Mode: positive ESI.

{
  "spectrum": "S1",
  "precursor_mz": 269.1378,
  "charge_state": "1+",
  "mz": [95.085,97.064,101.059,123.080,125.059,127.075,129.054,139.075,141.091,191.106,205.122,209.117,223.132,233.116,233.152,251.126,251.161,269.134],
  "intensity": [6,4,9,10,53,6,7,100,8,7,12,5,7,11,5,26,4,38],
  "label": ["C7H11+","C6H9O+","C5H9O2+","C8H11O+","C7H9O2+","C7H11O2+","C6H9O3+","C8H11O2+","C8H13O2+","C12H15O2+ (C2H6O3 lost)","C13H17O2+ (CH2O2 + H2O lost)","C12H17O3+ (C2H4O2 lost)","C13H19O3+ (CH2O2 lost)","C14H17O3+ (2 H2O lost)","","C14H19O4+ (H2O lost)","","C14H21O5+ (precursor)"]
}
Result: Composition C14H21O5+; not identified further. tR 344 s.

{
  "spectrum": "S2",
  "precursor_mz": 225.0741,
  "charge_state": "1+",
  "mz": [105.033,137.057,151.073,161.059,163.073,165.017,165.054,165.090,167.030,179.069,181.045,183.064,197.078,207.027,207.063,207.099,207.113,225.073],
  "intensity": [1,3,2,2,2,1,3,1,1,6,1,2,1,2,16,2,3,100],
  "label": ["C7H5O+","C6H10NaO2+ (C3H4O3 lost)","C7H12NaO2+ (C2H2O3 lost)","","C8H12NaO2+ (CH2O3 lost)","","C9H9O3+ (H5NaO2 lost)","","C6H8NaO4+ (C3H6O lost)","","","C9H11O4+ (H3NaO lost)","C8H14NaO4+ (CO lost)","","C9H12NaO4+ (H2O lost)","","","C9H14NaO5+ (precursor)"]
}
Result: C9H14NaO5+; most likely C9H14O5 as [M+Na]+. No structure assigned. tR 79 s.

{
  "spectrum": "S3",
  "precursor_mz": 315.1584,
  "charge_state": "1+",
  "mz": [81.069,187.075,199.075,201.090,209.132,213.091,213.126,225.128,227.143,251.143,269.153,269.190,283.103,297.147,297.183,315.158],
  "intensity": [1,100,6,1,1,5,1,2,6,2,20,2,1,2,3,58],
  "label": ["","C12H11O2+","C13H11O2+","","","C14H13O2+","","","C16H19O+ (C3H4O3 lost)","","C18H21O2+ (CH2O2 lost)","","","","","C19H23O4+ (precursor)"]
}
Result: Composition C19H23O4+; not identified further. Likely class: Prenol lipids. tR 434 s.

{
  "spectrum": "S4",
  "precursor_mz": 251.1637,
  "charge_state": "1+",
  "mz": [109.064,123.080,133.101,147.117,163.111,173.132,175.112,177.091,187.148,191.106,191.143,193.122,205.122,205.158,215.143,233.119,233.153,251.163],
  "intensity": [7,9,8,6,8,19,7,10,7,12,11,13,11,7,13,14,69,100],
  "label": ["C7H9O+","C8H11O+","C10H13+","C11H15+","C11H15O+ (C4H8O2 lost)","C13H17+ (C2H6O3 lost)","C12H15O+ (C3H8O2 lost)","C11H13O2+ (C4H10O lost)","C14H19+ (CH2O2 + H2O lost)","C12H15O2+ (C3H8O lost)","C13H19O+ (C2H4O2 lost)","C12H17O2+ (C3H6O lost)","C13H17O2+ (C2H6O lost)","C14H21O+ (CH2O2 lost)","C15H19O+ (2 H2O lost)","","C15H21O2+ (H2O lost)","C15H23O3+ (precursor)"]
}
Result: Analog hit: artemisinin | CC1CCC2C(C)C(=O)OC3OC4(C)CCC1C32OO4 | [M+H-H2O]+ | delta -13.9793 | +H2 -O. That gives C15H23O3+. The link is tentative. tR 350 s.

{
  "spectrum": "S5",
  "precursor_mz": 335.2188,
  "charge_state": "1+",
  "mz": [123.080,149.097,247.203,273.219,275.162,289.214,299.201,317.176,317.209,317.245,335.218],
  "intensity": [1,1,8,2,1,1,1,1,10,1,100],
  "label": ["C8H11O+","","C15H28NaO+ (C3H4O3 lost)","C17H30NaO+ (CH2O3 lost)","","","","","C18H30NaO3+ (H2O lost)","","C18H32NaO4+ (precursor)"]
}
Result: C18H32NaO4+; most likely C18H32O4 as [M+Na]+. No structure assigned. tR 512 s.

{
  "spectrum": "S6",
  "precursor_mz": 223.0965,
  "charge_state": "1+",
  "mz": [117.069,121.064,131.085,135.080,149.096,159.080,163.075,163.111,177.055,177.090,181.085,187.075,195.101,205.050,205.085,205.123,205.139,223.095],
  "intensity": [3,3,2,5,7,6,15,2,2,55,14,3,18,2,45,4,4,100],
  "label": ["C9H9+","C8H9O+","C10H11+ (C2H4O4 lost)","C9H11O+ (C3H4O3 lost)","C10H13O+ (C2H2O3 lost)","C11H11O+ (CH2O2 + H2O lost)","C10H11O2+ (C2H4O2 lost)","","","C11H13O2+ (CH2O2 lost)","C10H13O3+ (C2H2O lost)","C12H11O2+ (2 H2O lost)","C11H15O3+ (CO lost)","","C12H13O3+ (H2O lost)","","","C12H15O4+ (precursor)"]
}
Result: Composition C12H15O4+; not identified further. tR 195 s.

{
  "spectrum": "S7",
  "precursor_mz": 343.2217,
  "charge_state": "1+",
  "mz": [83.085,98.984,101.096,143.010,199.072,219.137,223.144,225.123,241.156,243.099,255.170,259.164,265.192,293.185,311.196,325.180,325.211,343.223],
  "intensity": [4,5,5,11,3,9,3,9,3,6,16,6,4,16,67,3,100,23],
  "label": ["","","C6H13O+","","","C14H19O2+","","C11H17N2O3+","","","C13H23N2O3+ (C4H8O2 lost)","C12H23N2O4+ (C5H8O lost)","","C16H25N2O3+ (CH6O2 lost)","C16H27N2O4+ (CH4O lost)","","C17H29N2O4+ (H2O lost)","C17H31N2O5+ (precursor)"]
}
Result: C17H31N2O5+; most likely C17H30N2O5 as [M+H]+. No structure assigned. tR 435 s.

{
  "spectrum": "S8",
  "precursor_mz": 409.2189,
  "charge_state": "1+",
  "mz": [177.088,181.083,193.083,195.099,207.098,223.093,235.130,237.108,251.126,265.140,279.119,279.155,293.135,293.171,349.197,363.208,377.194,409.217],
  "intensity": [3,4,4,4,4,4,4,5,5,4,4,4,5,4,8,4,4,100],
  "label": ["C9H14NaO2+","C8H14NaO3+","C9H14NaO3+","C9H16NaO3+","C10H16NaO3+","C10H16NaO4+","C12H20NaO3+","C11H18NaO4+","","C13H22NaO4+","C13H20NaO5+","C14H24NaO4+","C14H22NaO5+","C15H26NaO4+","C18H30NaO5+ (C2H4O2 lost)","","C19H30NaO6+ (CH4O lost)","C20H34NaO7+ (precursor)"]
}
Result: C20H34NaO7+; most likely C20H34O7 as [M+Na]+. No structure assigned. tR 471 s.

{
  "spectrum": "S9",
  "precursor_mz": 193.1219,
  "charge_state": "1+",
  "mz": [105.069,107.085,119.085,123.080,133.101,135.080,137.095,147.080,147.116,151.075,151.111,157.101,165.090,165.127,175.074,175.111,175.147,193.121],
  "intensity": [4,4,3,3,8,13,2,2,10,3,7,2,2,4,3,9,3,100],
  "label": ["C8H9+ (C4H8O2 lost)","C8H11+ (C4H6O2 lost)","C9H11+ (C3H6O2 lost)","C8H11O+ (C4H6O lost)","C10H13+ (C2H4O2 lost)","C9H11O+ (C3H6O lost)","C9H13O+ (C3H4O lost)","C10H11O+ (C2H6O lost)","C11H15+ (CH2O2 lost)","C9H11O2+ (C3H6 lost)","C10H15O+ (C2H2O lost)","C12H13+ (2 H2O lost)","C10H13O2+ (C2H4 lost)","C11H17O+ (CO lost)","","C12H15O+ (H2O lost)","","C12H17O2+ (precursor)"]
}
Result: Composition C12H17O2+; not identified further. tR 434 s.

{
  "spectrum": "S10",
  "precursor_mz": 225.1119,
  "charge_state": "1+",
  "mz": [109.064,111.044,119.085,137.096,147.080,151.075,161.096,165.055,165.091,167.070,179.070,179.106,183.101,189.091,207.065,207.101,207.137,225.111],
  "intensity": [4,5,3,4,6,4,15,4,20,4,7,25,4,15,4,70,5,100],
  "label": ["C7H9O+","C6H7O2+","C9H11+","C9H13O+ (C3H4O3 lost)","C10H11O+ (C2H6O3 lost)","C9H11O2+ (C3H6O2 lost)","C11H13O+ (CH2O2 + H2O lost)","C9H9O3+ (C3H8O lost)","C10H13O2+ (C2H4O2 lost)","C9H11O3+ (C3H6O lost)","C10H11O3+ (C2H6O lost)","C11H15O2+ (CH2O2 lost)","C10H15O3+ (C2H2O lost)","C12H13O2+ (2 H2O lost)","","C12H15O3+ (H2O lost)","","C12H17O4+ (precursor)"]
}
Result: C12H17O4+; most likely C12H16O4 as [M+H]+. No structure assigned. tR 224 s.

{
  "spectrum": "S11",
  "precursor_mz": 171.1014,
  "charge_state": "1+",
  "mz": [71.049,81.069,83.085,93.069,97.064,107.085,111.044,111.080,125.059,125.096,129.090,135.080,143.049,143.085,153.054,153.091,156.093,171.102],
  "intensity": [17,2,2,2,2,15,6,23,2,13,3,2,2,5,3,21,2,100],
  "label": ["C4H7O+","C6H9+ (C3H6O3 lost)","C6H11+ (C3H4O3 lost)","C7H9+ (C2H6O3 lost)","C6H9O+ (C3H6O2 lost)","C8H11+ (CH2O2 + H2O lost)","C6H7O2+ (C3H8O lost)","C7H11O+ (C2H4O2 lost)","C7H9O2+ (C2H6O lost)","C8H13O+ (CH2O2 lost)","C7H13O2+ (C2H2O lost)","C9H11O+ (2 H2O lost)","","","","C9H13O2+ (H2O lost)","","C9H15O3+ (precursor)"]
}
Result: C9H15O3+; most likely C9H14O3 as [M+H]+. No structure assigned. tR 207 s.

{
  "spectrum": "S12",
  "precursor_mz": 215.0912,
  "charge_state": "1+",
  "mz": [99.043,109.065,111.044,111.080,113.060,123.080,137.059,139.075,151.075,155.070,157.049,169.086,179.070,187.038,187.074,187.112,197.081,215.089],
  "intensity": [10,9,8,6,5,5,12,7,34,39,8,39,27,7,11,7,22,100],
  "label": ["C5H7O2+","C7H9O+","C6H7O2+","C7H11O+","C6H9O2+","C8H11O+ (C2H4O4 lost)","C8H9O2+ (C2H6O3 lost)","C8H11O2+ (C2H4O3 lost)","C9H11O2+ (CH2O2 + H2O lost)","C8H11O3+ (C2H4O2 lost)","C7H9O4+ (C3H6O lost)","C9H13O3+ (CH2O2 lost)","C10H11O3+ (2 H2O lost)","","","","C10H13O4+ (H2O lost)","C10H15O5+ (precursor)"]
}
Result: C10H15O5+; most likely C10H14O5 as [M+H]+. No structure assigned. tR 153 s.

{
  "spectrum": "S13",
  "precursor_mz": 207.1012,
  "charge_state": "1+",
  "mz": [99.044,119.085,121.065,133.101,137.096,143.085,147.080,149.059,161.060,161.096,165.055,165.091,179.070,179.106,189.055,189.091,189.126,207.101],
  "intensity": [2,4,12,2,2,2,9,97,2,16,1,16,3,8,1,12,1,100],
  "label": ["","","C8H9O+ (C4H6O2 lost)","","","","C10H11O+ (C2H4O2 lost)","C9H9O2+ (C3H6O lost)","","C11H13O+ (CH2O2 lost)","","C10H13O2+ (C2H2O lost)","","C11H15O2+ (CO lost)","","C12H13O2+ (H2O lost)","","C12H15O3+ (precursor)"]
}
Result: Composition C12H15O3+; not identified further. tR 201 s.

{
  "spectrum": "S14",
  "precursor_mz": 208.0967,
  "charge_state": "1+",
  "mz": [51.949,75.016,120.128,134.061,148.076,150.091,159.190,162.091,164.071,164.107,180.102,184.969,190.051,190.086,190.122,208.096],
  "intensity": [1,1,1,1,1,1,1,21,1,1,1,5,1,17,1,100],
  "label": ["","","","C8H8NO+ (C3H6O2 lost)","C9H10NO+ (C2H4O2 lost)","","","C10H12NO+ (CH2O2 lost)","","","C10H14NO2+ (CO lost)","","","C11H12NO2+ (H2O lost)","","C11H14NO3+ (precursor)"]
}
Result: Composition C11H14NO3+; not identified further. tR 52 s.

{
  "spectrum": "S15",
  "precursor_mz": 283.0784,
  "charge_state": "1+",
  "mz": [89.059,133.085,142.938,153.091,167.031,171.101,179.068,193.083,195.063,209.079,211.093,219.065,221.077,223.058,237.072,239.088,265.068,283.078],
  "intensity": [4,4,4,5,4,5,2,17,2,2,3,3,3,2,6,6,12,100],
  "label": ["C4H9O2+","C6H13O3+","","C9H13O2+","C6H8NaO4+","C9H15O3+","C8H12NaO3+","C9H14NaO3+ (C2H2O4 lost)","","C11H13O4+ (H3NaO3 lost)","C9H16NaO4+ (C2O3 lost)","","C10H14NaO4+ (CH2O3 lost)","C9H12NaO5+ (C2H4O2 lost)","C10H14NaO5+ (CH2O2 lost)","C10H16NaO5+ (CO2 lost)","C11H14NaO6+ (H2O lost)","C11H16NaO7+ (precursor)"]
}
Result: Composition C11H16NaO7+; not identified further. tR 40 s.

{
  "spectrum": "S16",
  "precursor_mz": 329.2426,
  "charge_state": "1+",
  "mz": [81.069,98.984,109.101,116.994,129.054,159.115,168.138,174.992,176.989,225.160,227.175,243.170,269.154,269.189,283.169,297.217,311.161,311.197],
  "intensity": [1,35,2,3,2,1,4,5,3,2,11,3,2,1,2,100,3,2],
  "label": ["","","","","","","C10H18NO+","","","","C12H23N2O2+","","","","","C16H29N2O3+ (CH4O lost)","",""]
}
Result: Composition C17H33N2O4+; not identified further. tR 486 s.

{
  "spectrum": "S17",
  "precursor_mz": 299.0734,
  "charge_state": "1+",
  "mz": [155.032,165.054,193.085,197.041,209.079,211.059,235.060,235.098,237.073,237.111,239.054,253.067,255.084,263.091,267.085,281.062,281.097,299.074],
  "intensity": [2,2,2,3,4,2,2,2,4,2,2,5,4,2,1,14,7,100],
  "label": ["C5H8NaO4+","C9H9O3+","","C7H10NaO5+","","C10H11O5+ (CH5NaO3 lost)","","","C10H14NaO5+ (CH2O3 lost)","","C11H11O6+ (H5NaO2 lost)","C10H14NaO6+ (CH2O2 lost)","C10H16NaO6+ (CO2 lost)","","","C11H14NaO7+ (H2O lost)","","C11H16NaO8+ (precursor)"]
}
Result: C11H16NaO8+; most likely C11H16O8 as [M+Na]+. No structure assigned. tR 125 s.

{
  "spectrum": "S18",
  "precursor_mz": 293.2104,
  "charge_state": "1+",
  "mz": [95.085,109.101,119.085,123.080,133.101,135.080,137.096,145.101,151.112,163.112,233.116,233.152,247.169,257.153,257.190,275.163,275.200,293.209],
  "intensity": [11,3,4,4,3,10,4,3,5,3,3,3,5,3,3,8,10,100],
  "label": ["C7H11+","C8H13+","C9H11+","C8H11O+","C10H13+","C9H11O+","C9H13O+","C11H13+","C10H15O+","C11H15O+","","C15H21O2+ (C3H8O lost)","C16H23O2+ (C2H6O lost)","","C18H25O+ (2 H2O lost)","","C18H27O2+ (H2O lost)","C18H29O3+ (precursor)"]
}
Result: Composition C18H29O3+; not identified further. tR 435 s.

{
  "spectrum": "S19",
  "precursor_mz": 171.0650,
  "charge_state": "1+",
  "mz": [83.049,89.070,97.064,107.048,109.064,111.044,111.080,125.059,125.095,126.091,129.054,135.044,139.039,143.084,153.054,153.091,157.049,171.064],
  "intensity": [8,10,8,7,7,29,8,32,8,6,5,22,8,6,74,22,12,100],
  "label": ["C5H7O+ (C3H4O3 lost)","","C6H9O+ (C2H2O3 lost)","C7H7O+ (CH2O2 + H2O lost)","C7H9O+ (CH2O3 lost)","C6H7O2+ (C2H4O2 lost)","","C7H9O2+ (CH2O2 lost)","","","C6H9O3+ (C2H2O lost)","C8H7O2+ (2 H2O lost)","C7H7O3+ (CH4O lost)","","C8H9O3+ (H2O lost)","","C7H9O4+ (CH2 lost)","C8H11O4+ (precursor)"]
}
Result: C8H11O4+; most likely C8H10O4 as [M+H]+. No structure assigned. tR 102 s.

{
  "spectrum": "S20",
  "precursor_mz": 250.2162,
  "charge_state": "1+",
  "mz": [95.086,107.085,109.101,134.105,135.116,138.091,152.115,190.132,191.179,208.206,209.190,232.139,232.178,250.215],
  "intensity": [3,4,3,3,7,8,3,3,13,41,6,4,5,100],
  "label": ["C7H11+","C8H11+","C8H13+","","C10H15+","C8H12NO+","","","C14H23+ (C2H5NO lost)","C14H26N+ (C2H2O lost)","C14H25O+ (C2H3N lost)","","","C16H28NO+ (precursor)"]
}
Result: Composition C16H28NO+; not identified further. tR 504 s.

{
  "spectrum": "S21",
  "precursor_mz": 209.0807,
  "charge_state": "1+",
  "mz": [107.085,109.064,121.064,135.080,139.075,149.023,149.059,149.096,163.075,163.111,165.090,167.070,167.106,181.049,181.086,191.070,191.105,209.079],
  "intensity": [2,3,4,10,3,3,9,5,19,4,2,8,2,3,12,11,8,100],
  "label": ["C8H11+","C7H9O+","C8H9O+ (C3H4O3 lost)","C9H11O+ (C2H2O3 lost)","C8H11O2+ (C3H2O2 lost)","C8H5O3+ (C3H8O lost)","C9H9O2+ (C2H4O2 lost)","","C10H11O2+ (CH2O2 lost)","","C10H13O2+ (CO2 lost)","C9H11O3+ (C2H2O lost)","","C9H9O4+ (C2H4 lost)","C10H13O3+ (CO lost)","C11H11O3+ (H2O lost)","","C11H13O4+ (precursor)"]
}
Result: Composition C11H13O4+; not identified further. tR 169 s.

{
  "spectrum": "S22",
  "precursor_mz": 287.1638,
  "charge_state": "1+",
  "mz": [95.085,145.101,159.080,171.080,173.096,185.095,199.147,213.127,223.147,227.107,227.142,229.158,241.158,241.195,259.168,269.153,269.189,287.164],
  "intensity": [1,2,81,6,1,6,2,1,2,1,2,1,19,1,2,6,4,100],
  "label": ["","C11H13+","C11H11O+","C12H11O+","C12H13O+","C13H13O+","C15H19+ (C3H4O3 lost)","C15H17O+ (C3H6O2 lost)","C17H19+ (CH2O2 + H2O lost)","","C16H19O+ (C2H4O2 lost)","","C17H21O+ (CH2O2 lost)","","","","","C18H23O3+ (precursor)"]
}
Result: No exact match. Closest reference: 1,4a-dimethyl-9-oxo-7-propan-2-yl-3,4,10,10a-tetrahydro-2H-phenanthrene-1-carboxylic acid, CC(C)c1ccc2c(c1)C(=O)CC1C(C)(C(=O)O)CCCC21C ([M+H]+ 315.1955), shifted by -28.0313 (-C2H4). That gives C18H22O3 ([M+H]+). Treat the relationship as a lead only. tR 505 s.

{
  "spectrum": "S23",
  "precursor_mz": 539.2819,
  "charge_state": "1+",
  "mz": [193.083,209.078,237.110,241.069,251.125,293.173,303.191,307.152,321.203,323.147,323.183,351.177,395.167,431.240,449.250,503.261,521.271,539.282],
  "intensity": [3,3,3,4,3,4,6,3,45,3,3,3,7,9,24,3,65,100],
  "label": ["C9H14NaO3+","C9H14NaO4+","","","C12H20NaO4+","C17H25O4+","C17H28NaO3+","C15H24NaO5+","C17H30NaO4+","C17H23O6+","","C17H28NaO6+","C18H28NaO8+","C23H36NaO6+","C23H38NaO7+ (C3H6O3 lost)","","C26H42NaO9+ (H2O lost)","C26H44NaO10+ (precursor)"]
}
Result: C26H44NaO10+; most likely C26H44O10 as [M+Na]+. No structure assigned. tR 482 s.

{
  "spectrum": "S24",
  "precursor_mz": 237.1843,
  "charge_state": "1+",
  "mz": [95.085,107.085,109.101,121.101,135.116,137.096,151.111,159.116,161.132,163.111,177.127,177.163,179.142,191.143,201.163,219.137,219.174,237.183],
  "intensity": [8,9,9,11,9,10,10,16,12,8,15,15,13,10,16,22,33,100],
  "label": ["C7H11+","C8H11+","C8H13+","C9H13+","C10H15+","C9H13O+","C10H15O+ (C5H10O lost)","C12H15+ (C3H10O2 lost)","C12H17+ (C3H8O2 lost)","C11H15O+ (C4H10O lost)","C12H17O+ (C3H8O lost)","C13H21+ (C2H4O2 lost)","C12H19O+ (C3H6O lost)","C13H19O+ (C2H6O lost)","C15H21+ (2 H2O lost)","","C15H23O+ (H2O lost)","C15H25O2+ (precursor)"]
}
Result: C15H25O2+; most likely C15H24O2 as [M+H]+. No structure assigned. tR 486 s.

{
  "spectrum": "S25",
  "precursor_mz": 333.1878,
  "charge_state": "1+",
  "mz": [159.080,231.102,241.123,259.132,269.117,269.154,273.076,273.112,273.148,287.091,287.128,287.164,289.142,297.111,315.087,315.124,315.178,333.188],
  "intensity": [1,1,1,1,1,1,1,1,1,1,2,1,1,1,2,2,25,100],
  "label": ["","","","","","","","","","","","","","","","","C14H28NaO6+ (H2O lost)","C14H30NaO7+ (precursor)"]
}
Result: C14H30NaO7+; most likely C14H30O7 as [M+Na]+. No structure assigned. Likely class: Organooxygen compounds. This ion alone may not settle the call. tR 247 s.

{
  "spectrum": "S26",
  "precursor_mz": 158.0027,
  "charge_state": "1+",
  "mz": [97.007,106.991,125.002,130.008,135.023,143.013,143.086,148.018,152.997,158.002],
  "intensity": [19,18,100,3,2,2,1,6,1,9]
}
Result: No confident match or formula. tR 48 s.

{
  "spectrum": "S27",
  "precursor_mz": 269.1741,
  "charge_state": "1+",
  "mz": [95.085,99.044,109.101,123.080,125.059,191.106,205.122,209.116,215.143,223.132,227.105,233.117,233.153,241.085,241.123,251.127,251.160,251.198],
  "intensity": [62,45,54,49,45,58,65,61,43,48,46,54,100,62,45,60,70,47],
  "label": ["C7H11+","C5H7O2+","C8H13+","C8H11O+","C7H9O2+","C12H15O2+ (C3H10O2 lost)","C13H17O2+ (C2H8O2 lost)","C12H17O3+ (C3H8O lost)","","C13H19O3+ (C2H6O lost)","","","C15H21O2+ (2 H2O lost)","","","","",""]
}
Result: Composition C15H25O4+; not identified further. tR 358 s.

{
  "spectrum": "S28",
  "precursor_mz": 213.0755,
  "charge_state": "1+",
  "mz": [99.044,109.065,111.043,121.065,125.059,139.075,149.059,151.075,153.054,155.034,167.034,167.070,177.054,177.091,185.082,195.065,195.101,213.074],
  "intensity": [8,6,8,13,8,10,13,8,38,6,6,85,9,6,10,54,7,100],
  "label": ["C5H7O2+","C7H9O+","C6H7O2+","C8H9O+ (C2H4O4 lost)","C7H9O2+ (C3H4O3 lost)","C8H11O2+ (C2H2O3 lost)","C9H9O2+ (CH2O2 + H2O lost)","C9H11O2+ (CH2O3 lost)","C8H9O3+ (C2H4O2 lost)","C7H7O4+ (C3H6O lost)","C8H7O4+ (C2H6O lost)","C9H11O3+ (CH2O2 lost)","C10H9O3+ (2 H2O lost)","","","C10H11O4+ (H2O lost)","","C10H13O5+ (precursor)"]
}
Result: Composition C10H13O5+; not identified further. tR 128 s.

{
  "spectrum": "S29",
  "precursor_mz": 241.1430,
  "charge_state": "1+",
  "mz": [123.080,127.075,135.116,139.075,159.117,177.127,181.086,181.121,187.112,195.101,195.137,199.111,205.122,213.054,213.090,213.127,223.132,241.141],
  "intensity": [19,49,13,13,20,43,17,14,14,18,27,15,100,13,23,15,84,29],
  "label": ["C8H11O+","C7H11O2+","C10H15+","C8H11O2+","C12H15+ (CH6O4 lost)","C12H17O+ (CH2O2 + H2O lost)","C10H13O3+ (C3H8O lost)","C11H17O2+ (C2H4O2 lost)","C13H15O+ (3 H2O lost)","C11H15O3+ (C2H6O lost)","C12H19O2+ (CH2O2 lost)","","C13H17O2+ (2 H2O lost)","","","","C13H19O3+ (H2O lost)","C13H21O4+ (precursor)"]
}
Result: C13H21O4+; most likely C13H20O4 as [M+H]+. No structure assigned. tR 327 s.

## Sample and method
Source given for the study: environmental samples
Instrument: LTQ Orbitrap Elite
This injection: method: LC-MS/MS positive mode, LTQ Orbitrap Elite; material: aerosol; latitude and longitude as deposited: 32.87 N, 117.25 W; setting: coastal air
Study: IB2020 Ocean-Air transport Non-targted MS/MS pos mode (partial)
